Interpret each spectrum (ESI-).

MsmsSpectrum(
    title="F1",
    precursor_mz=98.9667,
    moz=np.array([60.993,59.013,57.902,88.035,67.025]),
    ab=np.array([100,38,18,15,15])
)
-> Unknown. Elutes at 656 s. Collision energy 35.

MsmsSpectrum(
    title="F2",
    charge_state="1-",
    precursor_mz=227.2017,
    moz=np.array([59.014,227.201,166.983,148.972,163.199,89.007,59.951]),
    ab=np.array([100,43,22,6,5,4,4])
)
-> Ion C14H27O2-, likely [M-H]- of C14H28O2; structure open. Class: Fatty Acyls. Estimated probability 0.94. Elutes at 659 s. Collision energy 35.
Structure candidates for C14H28O2 [M-H]-, most likely first: Dodecyl acetate, CCCCCCCCCCCCOC(C)=O, p=11% | Myristic acid, CCCCCCCCCCCCCC(=O)O, p=10% | other, p=79%

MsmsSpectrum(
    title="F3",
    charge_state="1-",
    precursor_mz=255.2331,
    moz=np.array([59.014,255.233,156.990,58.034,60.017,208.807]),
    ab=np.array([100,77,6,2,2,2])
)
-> Ion C16H31O2-, likely [M-H]- of C16H32O2; structure open. Estimated probability 0.94. Elutes at 663 s. Collision energy 35.
Structure candidates for C16H32O2 [M-H]-, most likely first: Palmitic acid, CCCCCCCCCCCCCCCC(=O)O, p=30% | Tetradecyl acetate, CCCCCCCCCCCCCCOC(C)=O, p=7% | other, p=63%

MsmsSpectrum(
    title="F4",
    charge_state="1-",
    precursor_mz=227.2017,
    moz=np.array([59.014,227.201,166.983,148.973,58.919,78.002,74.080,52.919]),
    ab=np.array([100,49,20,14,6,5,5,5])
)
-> Ion C14H27O2-, likely [M-H]- of C14H28O2; structure open. Class: Fatty Acyls. Estimated probability 0.93. Elutes at 665 s. Collision energy 35.
Structure candidates for C14H28O2 [M-H]-, most likely first: Dodecyl acetate, CCCCCCCCCCCCOC(C)=O, p=11% | Myristic acid, CCCCCCCCCCCCCC(=O)O, p=10% | other, p=79%

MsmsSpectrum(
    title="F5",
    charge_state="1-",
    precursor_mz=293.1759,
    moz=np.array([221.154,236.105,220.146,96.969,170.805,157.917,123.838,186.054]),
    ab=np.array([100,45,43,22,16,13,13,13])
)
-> Composition C17H25O4-; not identified further. Estimated probability 1.00. Elutes at 665 s. Collision energy 35.

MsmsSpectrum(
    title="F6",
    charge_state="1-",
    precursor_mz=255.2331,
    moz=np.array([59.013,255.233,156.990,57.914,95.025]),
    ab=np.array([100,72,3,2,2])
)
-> Composition C16H31O2-; not identified further. Estimated probability 0.98. Elutes at 668 s. Collision energy 35.
Structure candidates for C16H32O2 [M-H]-, most likely first: tetradecan-2-yl acetate, CCCCCCCCCCCCC(C)OC(C)=O, p=6% | Tetradecyl acetate, CCCCCCCCCCCCCCOC(C)=O, p=6% | tetradecan-6-yl acetate, CCCCCCCCC(CCCCC)OC(C)=O, p=3% | tetradecan-7-yl acetate, CCCCCCCC(CCCCCC)OC(C)=O, p=3% | other, p=82%

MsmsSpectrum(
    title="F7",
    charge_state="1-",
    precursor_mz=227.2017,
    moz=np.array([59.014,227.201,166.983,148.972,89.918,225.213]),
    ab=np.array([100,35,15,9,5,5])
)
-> Ion C14H27O2-, likely [M-H]- of C14H28O2; structure open. Estimated probability 0.94. Elutes at 670 s. Collision energy 35.
Structure candidates for C14H28O2 [M-H]-, most likely first: Dodecyl acetate, CCCCCCCCCCCCOC(C)=O, p=11% | Myristic acid, CCCCCCCCCCCCCC(=O)O, p=10% | other, p=79%

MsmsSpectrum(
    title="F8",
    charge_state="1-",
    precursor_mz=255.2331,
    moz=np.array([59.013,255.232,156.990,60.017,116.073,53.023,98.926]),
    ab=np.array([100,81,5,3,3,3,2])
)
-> Ion C16H31O2-, likely [M-H]- of C16H32O2; structure open. Estimated probability 0.94. Elutes at 673 s. Collision energy 35.
Structure candidates for C16H32O2 [M-H]-, most likely first: Palmitic acid, CCCCCCCCCCCCCCCC(=O)O, p=30% | Tetradecyl acetate, CCCCCCCCCCCCCCOC(C)=O, p=7% | other, p=63%

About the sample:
Species: Vibrio cholerae
MS platform: Thermo Fusion Orbitrap
Material: bacterial cells
Method: hilic neg
Strain: N16961 background
This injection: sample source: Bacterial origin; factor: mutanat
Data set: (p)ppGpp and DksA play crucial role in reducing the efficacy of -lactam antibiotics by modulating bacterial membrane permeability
